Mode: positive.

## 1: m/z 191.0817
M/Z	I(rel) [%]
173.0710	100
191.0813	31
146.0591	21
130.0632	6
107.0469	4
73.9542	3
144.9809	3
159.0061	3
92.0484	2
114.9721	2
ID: Ion C10H11N2O2+, likely [M+H]+ of C10H10N2O2; structure open. (p = 0.95). tR 4.1 min.
Peaks: 191.0813 C10H11N2O2+ precursor; 173.0710 C10H9N2O+ (H2O lost); 146.0591 C9H8NO+ (CH3NO lost)
Chance of each structure for C10H10N2O2 [M+H]+: Procodazole, O=C(O)CCc1nc2ccccc2[nH]1: 0.14; something else: 0.86

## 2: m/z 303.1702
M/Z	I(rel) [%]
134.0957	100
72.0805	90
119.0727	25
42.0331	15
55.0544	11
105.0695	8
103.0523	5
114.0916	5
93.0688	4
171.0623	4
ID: Ion formula C17H23N2O3+; adduct and structure open. (p = 0.94). tR 6.0 min.
Peaks: 134.0957 C9H12N+ (C8H11NO3 lost); 119.0727 C8H9N+•; 114.0916 C6H12NO+ (C11H11NO2 lost); 105.0695 C8H9+ (C9H14N2O3 lost); 93.0688 C7H9+; 72.0805 C4H10N+; 55.0544 C4H7+; 42.0331 C2H4N+

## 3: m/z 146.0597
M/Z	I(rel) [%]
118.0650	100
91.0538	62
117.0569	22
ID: Ion formula C9H8NO+; adduct and structure open. (p = 1.00). tR 5.3 min.
Peaks: 118.0650 C8H8N+ (CO lost); 117.0569 C8H7N+•; 91.0538 C7H7+ (C2HNO lost)

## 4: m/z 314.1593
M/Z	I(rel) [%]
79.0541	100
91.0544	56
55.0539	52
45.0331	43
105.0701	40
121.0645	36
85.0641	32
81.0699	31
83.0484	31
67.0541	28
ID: Ion formula C15H24NO6+; adduct and structure open. (p = 0.95). tR 4.4 min.
Peaks: 121.0645 C8H9O+ (C7H15NO5 lost); 105.0701 C8H9+; 91.0544 C7H7+; 85.0641 C5H9O+; 83.0484 C5H7O+; 81.0699 C6H9+; 79.0541 C6H7+; 67.0541 C5H7+; 55.0539 C4H7+; 45.0331 C2H5O+
Chance of each structure for C15H20O6 [M+NH4]+: Phomopsolid B, CC=C(C)C(=O)OC1C=CC(=O)OC1C=CC(O)C(C)O: 0.25; something else: 0.75

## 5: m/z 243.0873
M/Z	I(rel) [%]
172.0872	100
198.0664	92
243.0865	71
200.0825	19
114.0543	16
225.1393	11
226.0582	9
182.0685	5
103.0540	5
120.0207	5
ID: lumichrome, Cc1cc2nc3[nH]c(=O)[nH]c(=O)c3nc2cc1C; C12H10N4O2, [M+H]+. No standard was run. (p = 0.91). tR 5.4 min.
Peaks: 243.0865 C12H11N4O2+ precursor; 198.0664 C11H8N3O+ (CH3NO lost); 172.0872 C10H10N3+ (C2HNO2 lost); 103.0540 C8H7+ (C4H4N4O2 lost)
Chance of each structure for C12H10N4O2 [M+H]+: lumichrome, Cc1cc2nc3[nH]c(=O)[nH]c(=O)c3nc2cc1C: 0.91; something else: 0.09

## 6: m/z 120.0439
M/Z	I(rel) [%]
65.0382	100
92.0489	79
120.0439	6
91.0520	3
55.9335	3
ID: Ion formula probably C7H6NO+. (p = 0.73). tR 4.6 min.
Peaks: 120.0439 C7H6NO+ precursor; 92.0489 C6H6N+ (CO lost); 65.0382 C5H5+ (C2HNO lost)

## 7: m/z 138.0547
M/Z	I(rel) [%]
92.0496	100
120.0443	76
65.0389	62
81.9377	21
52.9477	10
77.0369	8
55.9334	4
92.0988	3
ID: Ion formula C7H8NO2+; adduct and structure open. Class: Benzene and substituted derivatives. (p = 1.00). tR 4.6 min.
Peaks: 120.0443 C7H6NO+ (H2O lost); 92.0496 C6H6N+ (CH2O2 lost); 65.0389 C5H5+ (C2H3NO2 lost)

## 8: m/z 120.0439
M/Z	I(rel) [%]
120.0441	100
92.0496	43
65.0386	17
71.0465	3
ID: Ion C7H6NO+, likely [M+H]+ of C7H5NO; structure open. (p = 0.98). tR 4.6 min.
Peaks: 120.0441 C7H6NO+ precursor; 92.0496 C6H6N+ (CO lost); 65.0386 C5H5+ (C2HNO lost)
Chance of each structure for C7H5NO [M+H]+: 4-Hydroxybenzonitrile, N#Cc1ccc(O)cc1: 0.30; Anthranil, c1ccc2nocc2c1: 0.14; 2-Hydroxybenzonitrile, N#Cc1ccccc1O: 0.12; something else: 0.44

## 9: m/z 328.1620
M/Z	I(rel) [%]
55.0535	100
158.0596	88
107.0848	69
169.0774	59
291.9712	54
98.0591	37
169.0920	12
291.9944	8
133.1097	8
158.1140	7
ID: Best formula C16H20F3N3O as [M+H]+; not identified further. tR 5.5 min.
Peaks: 169.0774 C8H10FN2O+ (C8H11F2N lost); 158.0596 C10H8NO+ (C6H13F3N2 lost); 107.0848 C8H11+; 98.0591 C5H8NO+; 55.0535 C4H7+

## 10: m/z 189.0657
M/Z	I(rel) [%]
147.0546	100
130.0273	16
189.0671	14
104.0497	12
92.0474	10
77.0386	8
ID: Ion C10H9N2O2+, likely [M+H]+ of C10H8N2O2; structure open. (p = 0.96). tR 5.6 min.
Peaks: 189.0671 C10H9N2O2+ precursor; 147.0546 C8H7N2O+ (C2H2O lost); 104.0497 C7H6N+ (C3H3NO2 lost); 77.0386 C6H5+ (C4H4N2O2 lost)
Chance of each structure for C10H8N2O2 [M+H]+: 2-(4-oxoquinazolin-3-yl)acetaldehyde, O=CCn1cnc2ccccc2c1=O: 0.07; 3-acetylquinazolin-4-one, CC(=O)n1cnc2ccccc2c1=O: 0.05; something else: 0.88

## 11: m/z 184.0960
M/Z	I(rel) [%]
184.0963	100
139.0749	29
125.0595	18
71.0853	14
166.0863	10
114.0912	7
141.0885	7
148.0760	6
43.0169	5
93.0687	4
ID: Ion formula probably C9H14NO3+. (p = 0.89). tR 5.5 min.
Peaks: 184.0963 C9H14NO3+ precursor; 166.0863 C9H12NO2+ (H2O lost); 148.0760 C9H10NO+ (2 H2O lost); 139.0749 C8H11O2+ (CH3NO lost); 125.0595 C7H9O2+ (C2H5NO lost); 114.0912 C6H12NO+ (C3H2O2 lost); 93.0687 C7H9+ (C2H5NO3 lost); 71.0853 C5H11+ (C4H3NO3 lost); 43.0169 C2H3O+ (C7H11NO2 lost)

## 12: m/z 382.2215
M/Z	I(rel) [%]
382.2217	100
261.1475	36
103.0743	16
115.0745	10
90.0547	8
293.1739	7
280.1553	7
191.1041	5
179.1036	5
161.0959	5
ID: Ion formula C20H32NO6+; adduct and structure open. (p = 0.92). tR 6.0 min.
Peaks: 382.2217 C20H32NO6+ precursor; 293.1739 C17H25O4+ (C3H7NO2 lost); 261.1475 C16H21O3+ (C4H11NO3 lost); 161.0959 C11H13O+; 115.0745 C6H11O2+; 103.0743 C5H11O2+; 90.0547 C3H8NO2+

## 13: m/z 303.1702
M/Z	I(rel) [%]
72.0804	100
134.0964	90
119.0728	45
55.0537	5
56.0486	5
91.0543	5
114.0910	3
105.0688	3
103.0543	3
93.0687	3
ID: Ion formula C17H23N2O3+; adduct and structure open. (p = 0.94). tR 5.9 min.
Peaks: 134.0964 C9H12N+ (C8H11NO3 lost); 119.0728 C8H9N+•; 91.0543 C7H7+; 72.0804 C4H10N+; 56.0486 C3H6N+; 55.0537 C4H7+

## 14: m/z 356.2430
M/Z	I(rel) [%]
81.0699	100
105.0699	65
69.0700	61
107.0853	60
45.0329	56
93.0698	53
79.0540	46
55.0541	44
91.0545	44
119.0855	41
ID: Ion formula C19H34NO5+; adduct and structure open. (p = 0.98). tR 6.0 min.
Peaks: 119.0855 C9H11+; 107.0853 C8H11+; 105.0699 C8H9+; 93.0698 C7H9+; 91.0545 C7H7+; 81.0699 C6H9+; 79.0540 C6H7+; 69.0700 C5H9+; 55.0541 C4H7+; 45.0329 C2H5O+

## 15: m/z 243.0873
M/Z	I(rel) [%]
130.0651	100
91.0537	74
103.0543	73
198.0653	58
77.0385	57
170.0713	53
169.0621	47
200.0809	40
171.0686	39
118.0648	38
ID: Level 3: C12H10N4O2 | [M+H]+ | lumichrome or isomer | Cc1cc2nc3[nH]c(=O)[nH]c(=O)c3nc2cc1C. tR 5.4 min.
Peaks: 200.0809 C11H10N3O+ (HNCO lost); 198.0653 C11H8N3O+ (CH3NO lost); 170.0713 C10H8N3+ (C2H3NO2 lost); 130.0651 C9H8N+ (C3H3N3O2 lost); 118.0648 C8H8N+ (C4H3N3O2 lost); 103.0543 C8H7+ (C4H4N4O2 lost); 91.0537 C7H7+ (C5H4N4O2 lost); 77.0385 C6H5+ (C6H6N4O2 lost)

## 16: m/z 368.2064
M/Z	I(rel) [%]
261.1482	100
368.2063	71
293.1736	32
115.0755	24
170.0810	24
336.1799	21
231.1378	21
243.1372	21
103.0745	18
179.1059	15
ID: Ion C19H30NO6+, likely [M+H]+ of C19H29NO6; structure open. Class: Carboxylic acids and derivatives. (p = 0.93). tR 5.8 min.
Peaks: 368.2063 C19H30NO6+ precursor; 336.1799 C18H26NO5+ (CH4O lost); 293.1736 C17H25O4+ (C2H5NO2 lost); 261.1482 C16H21O3+ (C3H9NO3 lost); 243.1372 C16H19O2+ (C3H11NO4 lost); 231.1378 C15H19O2+ (C4H11NO4 lost); 179.1059 C11H15O2+ (C8H15NO4 lost); 170.0810 C8H12NO3+ (C11H18O3 lost); 115.0755 C6H11O2+; 103.0745 C5H11O2+
Chance of each structure for C19H29NO6 [M+H]+: COC1C(C)COC(C(C)=CC=CC=CCCC(=O)O)C1OC(=O)CN (in silico): 0.22; something else: 0.78

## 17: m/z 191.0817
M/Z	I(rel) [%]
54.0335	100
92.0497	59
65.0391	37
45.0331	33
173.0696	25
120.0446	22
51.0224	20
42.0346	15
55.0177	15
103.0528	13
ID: [M+H]+ of C10H10N2O2. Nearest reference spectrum 2-[(1S)-1-hydroxyethyl]-1H-quinazolin-4-one, CC(O)c1nc(=O)c2ccccc2[nH]1; the fit is partial, so an isomer is as likely. tR 4.1 min.
Peaks: 173.0696 C10H9N2O+ (H2O lost); 120.0446 C7H6NO+ (C3H5NO lost); 92.0497 C6H6N+ (C4H5NO2 lost); 65.0391 C5H5+ (C5H6N2O2 lost); 55.0177 C3H3O+ (C7H8N2O lost); 54.0335 C3H4N+ (C7H7NO2 lost); 51.0224 C4H3+ (C6H8N2O2 lost); 45.0331 C2H5O+ (C8H6N2O lost)

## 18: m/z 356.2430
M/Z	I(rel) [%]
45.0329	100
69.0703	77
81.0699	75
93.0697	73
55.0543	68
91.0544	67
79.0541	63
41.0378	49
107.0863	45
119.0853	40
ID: Ion formula C19H34NO5+; adduct and structure open. (p = 0.98). tR 6.1 min.
Peaks: 119.0853 C9H11+; 93.0697 C7H9+; 91.0544 C7H7+; 81.0699 C6H9+; 79.0541 C6H7+; 69.0703 C5H9+; 55.0543 C4H7+; 45.0329 C2H5O+; 41.0378 C3H5+

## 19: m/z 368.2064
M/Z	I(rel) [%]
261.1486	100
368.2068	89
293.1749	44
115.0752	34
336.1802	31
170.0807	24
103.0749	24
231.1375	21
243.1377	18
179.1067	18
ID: Ion C19H30NO6+, likely [M+H]+ of C19H29NO6; structure open. Class: Carboxylic acids and derivatives. (p = 0.94). tR 5.8 min.
Peaks: 368.2068 C19H30NO6+ precursor; 336.1802 C18H26NO5+ (CH4O lost); 293.1749 C17H25O4+ (C2H5NO2 lost); 261.1486 C16H21O3+ (C3H9NO3 lost); 243.1377 C16H19O2+ (C3H11NO4 lost); 231.1375 C15H19O2+ (C4H11NO4 lost); 179.1067 C11H15O2+ (C8H15NO4 lost); 170.0807 C8H12NO3+ (C11H18O3 lost); 115.0752 C6H11O2+; 103.0749 C5H11O2+
Chance of each structure for C19H29NO6 [M+H]+: COC1C(C)COC(C(C)=CC=CC=CCCC(=O)O)C1OC(=O)CN (in silico): 0.22; something else: 0.78

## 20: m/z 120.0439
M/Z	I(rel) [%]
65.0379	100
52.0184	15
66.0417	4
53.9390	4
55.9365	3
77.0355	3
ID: Ion C7H6NO+, likely [M+H]+ of C7H5NO; structure open. (p = 0.97). tR 4.6 min.
Peaks: 65.0379 C5H5+ (C2HNO lost); 52.0184 C3H2N+ (C4H4O lost)
Chance of each structure for C7H5NO [M+H]+: Benzoxazole, c1ccc2ocnc2c1: 0.16; 2-Hydroxybenzonitrile, N#Cc1ccccc1O: 0.07; Benzisoxazole, c1ccc2oncc2c1: 0.04; 3-Cyanophenol, N#Cc1cccc(O)c1: 0.04; something else: 0.69

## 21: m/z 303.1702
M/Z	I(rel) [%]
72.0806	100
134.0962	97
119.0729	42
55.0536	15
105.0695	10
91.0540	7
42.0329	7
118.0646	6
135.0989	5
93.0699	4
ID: Ion formula C17H23N2O3+; adduct and structure open. (p = 0.94). tR 5.8 min.
Peaks: 134.0962 C9H12N+ (C8H11NO3 lost); 119.0729 C8H9N+•; 118.0646 C8H8N+ (C9H15NO3 lost); 105.0695 C8H9+ (C9H14N2O3 lost); 93.0699 C7H9+; 91.0540 C7H7+; 72.0806 C4H10N+; 55.0536 C4H7+; 42.0329 C2H4N+

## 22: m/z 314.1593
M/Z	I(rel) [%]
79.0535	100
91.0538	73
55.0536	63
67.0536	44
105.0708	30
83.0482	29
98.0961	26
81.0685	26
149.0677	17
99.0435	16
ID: Ion formula C15H24NO6+; adduct and structure open. (p = 0.99). tR 4.4 min.
Peaks: 99.0435 C5H7O2+; 91.0538 C7H7+; 83.0482 C5H7O+; 79.0535 C6H7+; 67.0536 C5H7+; 55.0536 C4H7+

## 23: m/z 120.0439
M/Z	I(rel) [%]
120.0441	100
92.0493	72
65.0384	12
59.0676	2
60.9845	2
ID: Ion formula C7H6NO+; adduct and structure open. (p = 1.00). tR 4.6 min.
Peaks: 120.0441 C7H6NO+ precursor; 92.0493 C6H6N+ (CO lost); 65.0384 C5H5+ (C2HNO lost)

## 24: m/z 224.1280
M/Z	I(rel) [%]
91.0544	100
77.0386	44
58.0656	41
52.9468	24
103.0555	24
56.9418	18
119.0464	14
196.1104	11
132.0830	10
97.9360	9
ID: Ion formula C12H18NO3+; adduct and structure open. (p = 0.98). tR 4.8 min.
Peaks: 91.0544 C7H7+ (C5H11NO3 lost); 77.0386 C6H5+ (C6H13NO3 lost); 58.0656 C3H8N+ (C9H10O3 lost)

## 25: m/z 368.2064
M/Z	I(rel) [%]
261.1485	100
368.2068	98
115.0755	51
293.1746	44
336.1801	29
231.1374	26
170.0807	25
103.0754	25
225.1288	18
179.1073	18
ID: Ion C19H30NO6+, likely [M+H]+ of C19H29NO6; structure open. (p = 0.94). tR 5.7 min.
Peaks: 368.2068 C19H30NO6+ precursor; 336.1801 C18H26NO5+ (CH4O lost); 293.1746 C17H25O4+ (C2H5NO2 lost); 261.1485 C16H21O3+ (C3H9NO3 lost); 231.1374 C15H19O2+ (C4H11NO4 lost); 170.0807 C8H12NO3+ (C11H18O3 lost); 115.0755 C6H11O2+; 103.0754 C5H11O2+
Chance of each structure for C19H29NO6 [M+H]+: COC1C(C)COC(C(C)=CC=CC=CCCC(=O)O)C1OC(=O)CN (in silico): 0.22; something else: 0.78

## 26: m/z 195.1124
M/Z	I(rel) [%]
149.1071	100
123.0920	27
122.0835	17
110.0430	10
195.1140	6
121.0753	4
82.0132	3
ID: Ion C10H15N2O2+, likely [M+H]+ of C10H14N2O2; structure open. (p = 0.92). tR 4.1 min.
Peaks: 195.1140 C10H15N2O2+ precursor; 149.1071 C9H13N2+ (CH2O2 lost); 123.0920 C7H11N2+ (C3H4O2 lost); 122.0835 C7H10N2+•
Chance of each structure for C10H14N2O2 [M+H]+: 4-(5,6-dimethylpyrazin-2-yl)butanoic acid, Cc1ncc(CCCC(=O)O)nc1C: 0.10; Cc1cnc(C)c(CCCC(=O)O)n1 (in silico): 0.07; Cc1cnc(CCCC(=O)O)c(C)n1 (in silico): 0.04; something else: 0.79

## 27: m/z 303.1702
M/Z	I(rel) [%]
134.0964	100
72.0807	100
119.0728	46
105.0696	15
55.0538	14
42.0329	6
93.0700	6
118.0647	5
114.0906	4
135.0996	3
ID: Ion formula C17H23N2O3+; adduct and structure open. (p = 0.94). tR 5.9 min.
Peaks: 134.0964 C9H12N+ (C8H11NO3 lost); 119.0728 C8H9N+•; 118.0647 C8H8N+ (C9H15NO3 lost); 114.0906 C6H12NO+ (C11H11NO2 lost); 105.0696 C8H9+ (C9H14N2O3 lost); 93.0700 C7H9+; 72.0807 C4H10N+; 55.0538 C4H7+; 42.0329 C2H4N+

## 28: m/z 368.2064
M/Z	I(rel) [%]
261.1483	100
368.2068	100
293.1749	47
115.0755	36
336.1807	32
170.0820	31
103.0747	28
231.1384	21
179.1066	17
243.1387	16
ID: Ion C19H30NO6+, likely [M+H]+ of C19H29NO6; structure open. (p = 0.94). tR 5.8 min.
Peaks: 368.2068 C19H30NO6+ precursor; 336.1807 C18H26NO5+ (CH4O lost); 293.1749 C17H25O4+ (C2H5NO2 lost); 261.1483 C16H21O3+ (C3H9NO3 lost); 243.1387 C16H19O2+ (C3H11NO4 lost); 231.1384 C15H19O2+ (C4H11NO4 lost); 179.1066 C11H15O2+ (C8H15NO4 lost); 115.0755 C6H11O2+; 103.0747 C5H11O2+
Chance of each structure for C19H29NO6 [M+H]+: COC1C(C)COC(C(C)=CC=CC=CCCC(=O)O)C1OC(=O)CN (in silico): 0.22; something else: 0.78

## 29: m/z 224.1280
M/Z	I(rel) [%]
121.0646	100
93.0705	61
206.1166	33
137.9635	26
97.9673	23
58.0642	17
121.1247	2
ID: Ion formula C12H18NO3+; adduct and structure open. (p = 0.99). tR 4.3 min.
Peaks: 206.1166 C12H16NO2+ (H2O lost); 121.0646 C8H9O+ (C4H9NO2 lost); 93.0705 C7H9+ (C5H9NO3 lost); 58.0642 C3H8N+ (C9H10O3 lost)

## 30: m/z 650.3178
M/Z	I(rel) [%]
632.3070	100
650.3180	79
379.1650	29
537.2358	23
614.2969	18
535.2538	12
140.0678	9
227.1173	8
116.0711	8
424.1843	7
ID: Formula C34H42F2N7O2P ([M+H]+), rings plus double bonds: 17. No structure assigned. tR 6.1 min.
Peaks: 650.3180 C34H43F2N7O2P+ precursor; 537.2358 C30H34F2N3O2P+•

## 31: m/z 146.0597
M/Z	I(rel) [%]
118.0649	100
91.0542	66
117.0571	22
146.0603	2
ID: Ion formula C9H8NO+; adduct and structure open. (p = 1.00). tR 5.4 min.
Peaks: 146.0603 C9H8NO+ precursor; 118.0649 C8H8N+ (CO lost); 117.0571 C8H7N+•; 91.0542 C7H7+ (C2HNO lost)

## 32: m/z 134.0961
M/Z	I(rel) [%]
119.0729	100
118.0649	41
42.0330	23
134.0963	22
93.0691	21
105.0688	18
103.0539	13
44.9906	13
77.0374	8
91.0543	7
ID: Ion formula C9H12N+; adduct and structure open. May be an in-source fragment. (p = 1.00). tR 5.9 min.
Peaks: 134.0963 C9H12N+ precursor; 119.0729 C8H9N+•; 118.0649 C8H8N+ (CH4 lost); 105.0688 C8H9+ (CH3N lost); 103.0539 C8H7+ (CH5N lost); 93.0691 C7H9+ (C2H3N lost); 91.0543 C7H7+ (C2H5N lost); 77.0374 C6H5+ (C3H7N lost); 42.0330 C2H4N+ (C7H8 lost)

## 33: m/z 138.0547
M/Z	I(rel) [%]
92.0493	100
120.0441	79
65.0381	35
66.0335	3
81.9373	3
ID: Ion formula C7H8NO2+; adduct and structure open. Class: Benzene and substituted derivatives. (p = 1.00). tR 4.6 min.
Peaks: 120.0441 C7H6NO+ (H2O lost); 92.0493 C6H6N+ (CH2O2 lost); 65.0381 C5H5+ (C2H3NO2 lost)

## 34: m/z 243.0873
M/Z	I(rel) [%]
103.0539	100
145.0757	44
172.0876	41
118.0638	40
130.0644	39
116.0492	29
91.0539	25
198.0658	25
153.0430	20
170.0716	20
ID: C12H10N4O2, seen as [M+H]+. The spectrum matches lumichrome, Cc1cc2nc3[nH]c(=O)[nH]c(=O)c3nc2cc1C (MSI level 2). tR 5.4 min.
Peaks: 198.0658 C11H8N3O+ (CH3NO lost); 170.0716 C10H8N3+ (C2H3NO2 lost); 145.0757 C9H9N2+ (C3H2N2O2 lost); 130.0644 C9H8N+ (C3H3N3O2 lost); 116.0492 C8H6N+ (C4H5N3O2 lost); 103.0539 C8H7+ (C4H4N4O2 lost); 91.0539 C7H7+ (C5H4N4O2 lost)

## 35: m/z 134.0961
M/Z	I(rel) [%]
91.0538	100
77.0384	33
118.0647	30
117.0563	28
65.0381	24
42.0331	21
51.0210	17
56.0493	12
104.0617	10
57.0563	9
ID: Ion formula C9H12N+; adduct and structure open. May be an in-source fragment. (p = 1.00). tR 5.9 min.
Peaks: 118.0647 C8H8N+ (CH4 lost); 104.0617 C8H8+•; 91.0538 C7H7+ (C2H5N lost); 77.0384 C6H5+ (C3H7N lost); 65.0381 C5H5+ (C4H7N lost); 56.0493 C3H6N+ (C6H6 lost); 42.0331 C2H4N+ (C7H8 lost)

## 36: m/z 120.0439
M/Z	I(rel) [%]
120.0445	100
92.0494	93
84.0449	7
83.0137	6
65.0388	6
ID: Ion C7H6NO+, likely [M+H]+ of C7H5NO; structure open. (p = 0.98). tR 4.7 min.
Peaks: 120.0445 C7H6NO+ precursor; 92.0494 C6H6N+ (CO lost); 65.0388 C5H5+ (C2HNO lost)
Chance of each structure for C7H5NO [M+H]+: 2-Hydroxybenzonitrile, N#Cc1ccccc1O: 0.47; 4-Hydroxybenzonitrile, N#Cc1ccc(O)cc1: 0.24; Benzisoxazole, c1ccc2oncc2c1: 0.06; something else: 0.23

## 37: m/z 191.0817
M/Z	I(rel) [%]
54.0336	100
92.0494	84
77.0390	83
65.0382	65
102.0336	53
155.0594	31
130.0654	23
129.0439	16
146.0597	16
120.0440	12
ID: [M+H]+ of C10H10N2O2. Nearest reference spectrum 2-[(1S)-1-hydroxyethyl]-1H-quinazolin-4-one, CC(O)c1nc(=O)c2ccccc2[nH]1; the fit is partial, so an isomer is as likely. tR 4.1 min.
Peaks: 155.0594 C10H7N2+ (2 H2O lost); 146.0597 C9H8NO+ (CH3NO lost); 130.0654 C9H8N+ (CH3NO2 lost); 129.0439 C8H5N2+ (C2H6O2 lost); 120.0440 C7H6NO+ (C3H5NO lost); 102.0336 C7H4N+ (C3H7NO2 lost); 92.0494 C6H6N+ (C4H5NO2 lost); 77.0390 C6H5+ (C4H6N2O2 lost); 65.0382 C5H5+ (C5H6N2O2 lost); 54.0336 C3H4N+ (C7H7NO2 lost)

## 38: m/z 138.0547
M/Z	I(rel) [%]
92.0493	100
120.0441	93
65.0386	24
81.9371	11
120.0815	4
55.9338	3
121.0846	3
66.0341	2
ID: Ion formula C7H8NO2+; adduct and structure open. (p = 1.00). tR 4.6 min.
Peaks: 120.0441 C7H6NO+ (H2O lost); 92.0493 C6H6N+ (CH2O2 lost); 65.0386 C5H5+ (C2H3NO2 lost)

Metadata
Source: Aspergillus section Flavi
Acquired on: Agilent Quadrupole Time-of-Flight LC/MS
Sample metadata: extract: isopropanol:ethyl acetate (1:3) with 1% formic acid; material: agar culture plugs; medium: Czapek yeast agar (CYA); time: 7 days
Study: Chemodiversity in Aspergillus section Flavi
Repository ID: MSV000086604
